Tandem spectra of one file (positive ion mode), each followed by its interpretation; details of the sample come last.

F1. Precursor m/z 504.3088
large (over 25%): 62.060 [C2H8NO+] 363.289 [C23H39O3+] 364.293
medium (5 to 25%): 67.055 [C5H7+] 69.070 [C5H9+] 79.054 [C6H7+] 81.070 [C6H9+] 91.054 [C7H7+] 93.070 [C7H9+] 95.086 [C7H11+] 104.107 105.070 [C8H9+] 107.086 [C8H11+] 109.101 [C8H13+] 119.086 [C9H11+] 121.101 [C9H13+] 135.117 [C10H15+] 332.294 [C22H38NO+]
Result: Lipid: LPE 20:3 (C25H46NO7P, [M+H]+). Retention 5.2 min.

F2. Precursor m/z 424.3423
large (over 25%): 85.028 [C4H5O2+] 424.342 [precursor]
medium (5 to 25%): 60.081 [C3H10N+] 69.070 [C5H9+] 83.086 [C6H11+] 86.032
small (up to 5%): 81.070 95.085 97.101 144.102
Result: Composition C25H46NO4+; not identified further. Likely class: Fatty Acyls. Retention 5.2 min.

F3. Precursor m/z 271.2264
large (over 25%): 57.070 [C4H9+] 62.060 69.070 [C5H9+] 71.086 [C5H11+] 81.070 [C6H9+] 83.086 [C6H11+] 85.101 [C6H13+] 95.086 [C7H11+] 97.101 [C7H13+] 99.080 [C6H11O+] 109.101 [C8H13+] 111.117 [C8H15+] 113.096 [C7H13O+] 121.101 [C9H13+] 123.117 [C9H15+] 127.112 [C8H15O+] 217.195 [C16H25+ (loss of 3 H2O)] 271.226 [precursor]
Result: Likely formula C16H30O3 ([M+H]+, ion C16H31O3+). Likely class: Fatty Acyls. Retention 5.3 min.
Chance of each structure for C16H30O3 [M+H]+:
  10-keto palmitic acid, CCCCCCC(=O)CCCCCCCCC(=O)O 30%
  none of these 70%

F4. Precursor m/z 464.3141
large (over 25%): 292.299 [C20H38N+] 293.303 310.310 [C20H40NO+] 446.303 [C23H45NO5P+ (loss of H2O)] 464.314 [precursor]
medium (5 to 25%): 67.055 [C5H7+] 69.070 [C5H9+] 81.070 [C6H9+] 83.086 [C6H11+] 84.081 [C5H10N+] 95.086 [C7H11+] 98.984 [H4O4P+] 109.101 [C8H13+] 155.010 [C3H8O5P+] 173.021 [C3H10O6P+] 311.313 390.276 [C20H41NO4P+ (loss of C3H6O2)] 447.302
Result: Likely formula C23H46NO6P ([M+H]+, ion C23H47NO6P+). Likely class: Glycerophospholipids. Retention 5.3 min.
Chance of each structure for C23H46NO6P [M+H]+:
  CCCCCC=CCC=CCCCCCCCCNCCOP(=O)(O)OCC(O)CO (in silico) 13%
  none of these 87%

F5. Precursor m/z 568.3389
large (over 25%): 104.107 [C5H14NO+] 184.073 [C5H15NO4P+]
medium (5 to 25%): 86.096 [C5H12N+] 125.000 [C2H6O4P+] 185.077
small (up to 5%): 60.081 [C3H10N+] 385.274
Result: LPC 22:6, C30H50NO7P, [M+H]+; lysophosphatidylcholine by its class-specific fragments. Retention 5.1 min.

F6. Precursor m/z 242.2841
large (over 25%): 57.070 [C4H9+] 71.086 [C5H11+] 242.284 [precursor]
medium (5 to 25%): 85.101 [C6H13+]
small (up to 5%): 58.074 69.070 [C5H9+] 72.089 83.086 86.105
Result: Composition C16H36N+; not identified further. Likely class: Organonitrogen compounds. Retention 5.1 min.

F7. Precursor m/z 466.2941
large (over 25%): 62.060 [C2H8NO+] 325.273 [C20H37O3+] 326.277
medium (5 to 25%): 69.070 [C5H9+] 81.070 [C6H9+] 83.086 [C6H11+] 95.086 [C7H11+] 97.101 [C7H13+] 104.107 [C5H14NO+] 121.101 [C9H13+] 155.010 [C3H8O5P+] 184.073 [C5H15NO4P+] 294.279 [C19H36NO+] 325.238 [C19H33O4+]
small (up to 5%): 67.055 [C5H7+] 109.103 135.117 [C10H15+] 251.237
Result: Composition C22H45NO7P+; not identified further. Likely class: Glycerophospholipids. Retention 5.1 min.

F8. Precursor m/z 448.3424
large (over 25%): 60.081 [C3H10N+] 85.028 [C4H5O2+] 448.342 [precursor]
medium (5 to 25%): 67.055 [C5H7+] 69.070 [C5H9+] 79.054 [C6H7+] 81.070 [C6H9+] 93.070 [C7H9+] 95.085 [C7H11+] 107.086 [C8H11+] 109.101 [C8H13+] 119.086 [C9H11+] 121.101 [C9H13+] 144.102 [C7H14NO2+]
small (up to 5%): 86.032 91.054 [C7H7+] 133.101 [C10H13+] 157.049 [C7H9O4+]
Result: C27H45NO4, seen as [M+H]+: CAR 20:4. (acylcarnitine). Retention 5.2 min.

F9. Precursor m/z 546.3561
large (over 25%): 104.107 [C5H14NO+] 184.073 [C5H15NO4P+]
medium (5 to 25%): 86.096 [C5H12N+] 125.000 [C2H6O4P+] 185.077
small (up to 5%): 60.081 546.356 [precursor]
Result: [M+H]+ of LPC 20:3, C28H52NO7P (rule-based lipid annotation). Retention 5.2 min.

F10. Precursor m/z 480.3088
large (over 25%): 339.289 [C21H39O3+] 340.293
medium (5 to 25%): 57.034 [C3H5O+] 57.070 [C4H9+] 67.055 [C5H7+] 69.070 [C5H9+] 81.070 [C6H9+] 83.086 [C6H11+] 95.086 [C7H11+] 97.101 [C7H13+] 109.101 [C8H13+] 121.101 [C9H13+] 135.117 [C10H15+]
small (up to 5%): 55.055 [C4H7+] 71.086 93.070 [C7H9+] 107.086 [C8H11+] 111.117
Result: LPE 18:1, C23H46NO7P, [M+H]+; lysophosphatidylethanolamine by its class-specific fragments. Retention 5.2 min.

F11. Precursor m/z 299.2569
large (over 25%): 55.055 [C4H7+] 57.070 [C4H9+] 67.055 [C5H7+] 69.070 [C5H9+] 81.070 [C6H9+] 83.086 [C6H11+] 95.086 [C7H11+] 97.101 [C7H13+] 109.101 [C8H13+] 111.117 [C8H15+] 121.101 [C9H13+] 133.101 [C10H13+] 135.117 [C10H15+] 147.117 [C11H15+] 245.226 [C18H29+ (loss of 3 H2O)] 263.237 [C18H31O+ (loss of 2 H2O)]
medium (5 to 25%): 107.086 [C8H11+] 123.117 [C9H15+]
Result: Composition C18H35O3+; not identified further. Retention 5.3 min.

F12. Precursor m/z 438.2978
large (over 25%): 266.284 [C18H36N+] 284.294 [C18H38NO+]
medium (5 to 25%): 84.081 [C5H10N+] 155.010 [C3H8O5P+] 267.287 285.298 364.261 [C18H39NO4P+ (loss of C3H6O2)] 420.287 [C21H43NO5P+ (loss of H2O)] 421.291 438.299 [precursor]
small (up to 5%): 69.070 83.086 [C6H11+] 85.028 97.101 [C7H13+]
Result: C21H44NO6P, [M+H]+: LPE O-16:1 or an isomer (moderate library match). (ether lysophosphatidylethanolamine). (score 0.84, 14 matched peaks). Retention 5.2 min.

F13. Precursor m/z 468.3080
large (over 25%): 62.060 [C2H8NO+] 327.289 [C20H39O3+] 328.292
medium (5 to 25%): 57.070 [C4H9+] 71.086 [C5H11+] 85.101 [C6H13+] 95.086 [C7H11+] 104.107 [C5H14NO+] 155.010 [C3H8O5P+] 184.074 [C5H15NO4P+] 296.294 [C19H38NO+]
small (up to 5%): 81.070 [C6H9+] 83.086 97.101 109.101 [C8H13+] 407.256
Result: Composition C22H47NO7P+; not identified further. Likely class: Glycerophospholipids. Retention 5.3 min.

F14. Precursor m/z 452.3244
large (over 25%): 85.028 [C4H5O2+] 89.060 [C4H9O2+] 145.122 [C8H17O2+] 155.070 [C8H11O3+] 163.133 [C8H19O3+] 217.107 [C10H17O5+] 280.299 [C19H38N+] 311.257 [C19H35O3+] 313.273 [C19H37O3+] 317.195
medium (5 to 25%): 57.070 [C4H9+] 60.081 62.060 83.086 [C6H11+] 107.070 [C4H11O3+] 157.086 [C8H13O3+] 255.159 298.309 [C19H40NO+]
Result: Composition C22H46NO8+; not identified further. Retention 5.3 min.

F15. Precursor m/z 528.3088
large (over 25%): 62.060 [C2H8NO+] 67.055 [C5H7+] 81.070 [C6H9+] 93.070 [C7H9+] 104.107 [C5H14NO+] 387.289 [C25H39O3+] 388.293
medium (5 to 25%): 72.081 [C4H10N+] 79.054 [C6H7+] 91.054 [C7H7+] 95.086 [C7H11+] 105.070 [C8H9+] 107.086 [C8H11+] 117.070 [C9H9+] 119.086 [C9H11+] 131.086 [C10H11+] 133.101 [C10H13+] 184.074 [C5H15NO4P+]
Result: Composition C27H47NO7P+; not identified further. Likely class: Glycerophospholipids. Retention 5.2 min.

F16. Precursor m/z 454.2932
large (over 25%): 62.060 [C2H8NO+] 313.273 [C19H37O3+] 314.276
medium (5 to 25%): 57.070 [C4H9+] 71.086 [C5H11+] 85.101 [C6H13+] 95.086 [C7H11+] 155.010 [C3H8O5P+] 282.279 [C18H36NO+]
small (up to 5%): 81.070 83.086 109.101 393.241
Result: lysophosphatidylethanolamine; LPE 16:0; C21H44NO7P; [M+H]+. The spectrum gives chain length, not branching or attachment site. Retention 5.2 min.

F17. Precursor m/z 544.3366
large (over 25%): 104.107 [C5H14NO+] 184.074
medium (5 to 25%): 86.096 [C5H12N+] 146.982 [C2H5NaO4P+] 485.264 [C23H43NaO7P+ (loss of C3H9N)] 544.338 [precursor]
small (up to 5%): 60.081 105.110 125.000 486.268
Result: Likely formula C26H52NO7P ([M+Na]+, ion C26H52NNaO7P+). Likely class: Glycerophospholipids. Retention 5.3 min.

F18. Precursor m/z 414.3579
large (over 25%): 85.029 [C4H5O2+] 414.358 [precursor]
medium (5 to 25%): 60.081 [C3H10N+] 86.032 119.086 [C9H11+]
small (up to 5%): 355.284
Result: Level 3: CAR 17:0 | C24H47NO4 | [M+H]+. The spectrum gives chain length, not branching or attachment site. Retention 5.3 min.

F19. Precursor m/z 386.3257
large (over 25%): 85.028 [C4H5O2+] 386.327 [precursor]
medium (5 to 25%): 60.081 [C3H10N+] 86.032 327.253 [C19H35O4+ (loss of C3H9N)]
Result: Fragments are those of a acylcarnitine. Mass fits CAR 15:0, C22H43NO4, as [M+H]+. Retention 5.1 min.

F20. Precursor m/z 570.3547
large (over 25%): 104.107 [C5H14NO+] 184.073 [C5H15NO4P+]
medium (5 to 25%): 60.081 [C3H10N+] 86.096 [C5H12N+] 88.039 [C3H6NO2+] 125.000 [C2H6O4P+] 185.077
small (up to 5%): 105.110 106.050 570.355 [precursor]
Result: Fragments are those of a lysophosphatidylcholine. Mass fits LPC 22:5, C30H52NO7P, as [M+H]+. Retention 5.2 min.

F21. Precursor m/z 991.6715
large (over 25%): 104.107 [C5H14NO+] 184.073 [C5H15NO4P+]
medium (5 to 25%): 86.096 [C5H12N+] 105.110 496.340 497.343
small (up to 5%): 60.081 [C3H10N+] 125.000 [C2H6O4P+] 185.077 478.329
Result: Composition C48H101N2O14P2+; not identified further. Likely class: Glycerophospholipids. Retention 5.2 min.

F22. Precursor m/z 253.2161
large (over 25%): 55.055 [C4H7+] 57.070 [C4H9+] 69.070 [C5H9+] 71.086 [C5H11+] 81.070 [C6H9+] 83.086 [C6H11+] 95.086 [C7H11+] 97.101 [C7H13+] 107.087 109.101 [C8H13+] 111.117 [C8H15+] 121.101 [C9H13+] 123.117 [C9H15+] 133.101 [C10H13+] 135.117 [C10H15+] 147.117 217.195 [C16H25+ (loss of 2 H2O)] 235.206 [C16H27O+ (loss of H2O)]
Result: Composition C16H29O2+; not identified further. Likely class: Fatty Acyls. Retention 5.1 min.

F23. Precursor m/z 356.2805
large (over 25%): 57.070 [C4H9+] 89.060 121.065 [C8H9O+] 165.091 [C10H13O2+] 227.128 [C12H19O4+]
medium (5 to 25%): 67.055 [C5H7+] 69.070 [C5H9+] 81.070 [C6H9+] 83.086 [C6H11+] 93.070 [C7H9+] 95.086 [C7H11+] 97.101 [C7H13+] 109.101 [C8H13+] 120.066 121.101 [C9H13+] 133.086 135.117 [C10H15+] 228.135
Result: Composition C20H38NO4+; not identified further. Retention 5.3 min.

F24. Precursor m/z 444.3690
large (over 25%): 85.029 [C4H5O2+] 444.369 [precursor]
medium (5 to 25%): 60.081 [C3H10N+] 86.032 145.050 [C6H9O4+]
small (up to 5%): 103.039 144.102
Result: [M+H]+ of CAR 18:0;O, C25H49NO5 (rule-based lipid annotation). Retention 5.2 min.

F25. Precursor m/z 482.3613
large (over 25%): 104.107 [C5H14NO+]
medium (5 to 25%): 62.060 86.096 [C5H12N+] 105.110 125.000 [C2H6O4P+] 184.074 [C5H15NO4P+] 340.293 341.296 482.361 [precursor]
small (up to 5%): 60.081 [C3H10N+] 339.289
Result: Tentative: LPC O-16:0 (C24H52NO6P, [M+H]+). The spectrum gives chain length, not branching or attachment site. (ether lysophosphatidylcholine). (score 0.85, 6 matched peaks). Retention 5.3 min.

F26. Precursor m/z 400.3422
large (over 25%): 85.028 [C4H5O2+] 400.342 [precursor]
medium (5 to 25%): 60.081 [C3H10N+]
small (up to 5%): 86.032 341.269 [C20H37O4+ (loss of C3H9N)]
Result: Composition C23H46NO4+; not identified further. Likely class: Fatty Acyls. Retention 5.2 min.

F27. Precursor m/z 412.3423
large (over 25%): 85.028 [C4H5O2+] 412.342 [precursor]
medium (5 to 25%): 60.081 [C3H10N+]
small (up to 5%): 86.032 144.102
Result: Fragments are those of a acylcarnitine. Mass fits CAR 17:1, C24H45NO4, as [M+H]+. Double-bond position and branching are not determined. Retention 5.2 min.

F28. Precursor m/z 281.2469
large (over 25%): 55.055 [C4H7+] 57.070 [C4H9+] 67.055 [C5H7+] 69.070 [C5H9+] 81.070 [C6H9+] 83.086 [C6H11+] 95.086 [C7H11+] 97.101 [C7H13+] 109.101 [C8H13+] 111.117 [C8H15+] 121.101 [C9H13+] 133.101 [C10H13+] 147.117 [C11H15+] 245.226 [C18H29+ (loss of 2 H2O)] 263.237 [C18H31O+ (loss of H2O)]
medium (5 to 25%): 135.117 [C10H15+] 149.133 [C11H17+] 161.132
Result: Composition C18H33O2+; not identified further. Likely class: Fatty Acyls. Retention 5.3 min.

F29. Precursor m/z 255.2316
large (over 25%): 55.055 [C4H7+] 57.070 [C4H9+] 69.070 [C5H9+] 71.086 [C5H11+] 81.070 [C6H9+] 83.086 [C6H11+] 85.101 [C6H13+] 93.070 [C7H9+] 95.086 [C7H11+] 97.065 [C6H9O+] 97.101 [C7H13+] 107.086 [C8H11+] 109.101 [C8H13+] 121.101 [C9H13+] 135.117 [C10H15+] 149.133 163.148 219.211 [C16H27+ (loss of 2 H2O)]
Result: Composition C16H31O2+; not identified further. Likely class: Fatty Acyls. Retention 5.3 min.

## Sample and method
Organism or sample type: Mus musculus
MS platform: Q-Exactive
Preparation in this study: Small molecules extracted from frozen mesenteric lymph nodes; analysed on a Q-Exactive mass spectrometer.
Sample: medium: high-fat diet; genotype: LDLR knockout; material: mesenteric lymph node
Data set: Mouse Mesenteric Lymph Node Metabolites
